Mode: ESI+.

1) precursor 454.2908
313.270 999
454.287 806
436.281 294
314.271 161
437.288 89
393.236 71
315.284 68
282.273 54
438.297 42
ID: [M+H]+ of LPE 16:0, C21H44NO7P (rule-based lipid annotation). The spectrum gives chain length, not branching or attachment site. Eluted at 5.8 min.
Peaks: 436.281 C21H43NO6P+ (loss of H2O); 313.270 C19H37O3+

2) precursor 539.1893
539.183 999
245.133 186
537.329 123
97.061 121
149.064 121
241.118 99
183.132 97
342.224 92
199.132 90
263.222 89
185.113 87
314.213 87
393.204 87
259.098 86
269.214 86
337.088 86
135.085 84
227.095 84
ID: Likely formula C27H32O10 ([M+Na]+, ion C27H32NaO10+). This ion alone may not settle the call. (p = 0.91). Eluted at 5.9 min.
Peaks: 539.183 C27H32NaO10+ (precursor); 337.088 C14H18NaO8+; 259.098 C15H15O4+; 241.118 C14H18NaO2+; 185.113 C8H18NaO3+; 97.061 C4H10NaO+

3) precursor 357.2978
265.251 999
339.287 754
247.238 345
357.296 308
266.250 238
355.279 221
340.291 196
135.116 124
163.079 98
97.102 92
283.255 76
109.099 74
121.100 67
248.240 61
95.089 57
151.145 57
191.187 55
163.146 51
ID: Likely formula C21H40O4 ([M+H]+, ion C21H41O4+). (p = 0.92). Eluted at 7.3 min.
Peaks: 339.287 C21H39O3+ (loss of H2O); 265.251 C18H33O+ (loss of C3H8O3); 135.116 C10H15+; 121.100 C9H13+; 97.102 C7H13+

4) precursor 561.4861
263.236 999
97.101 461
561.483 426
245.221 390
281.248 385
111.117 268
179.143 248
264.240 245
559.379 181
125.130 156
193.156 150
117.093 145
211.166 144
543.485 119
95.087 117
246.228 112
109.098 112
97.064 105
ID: Composition C36H65O4+; not identified further. (p = 1.00). Eluted at 7.3 min.
Peaks: 561.483 C36H65O4+ (precursor); 281.248 C18H33O2+; 263.236 C18H31O+; 179.143 C12H19O+; 117.093 C6H13O2+; 111.117 C8H15+; 97.101 C7H13+; 97.064 C6H9O+; 95.087 C7H11+

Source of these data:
Species: Homo sapiens
MS platform: maXis
Run details: extract: 80% methanol; treatment: decomposition of donor body outdoors; clinical group: deceased; method: reverse phase C18, positive ESI, maXis II; material: skin swab
Project: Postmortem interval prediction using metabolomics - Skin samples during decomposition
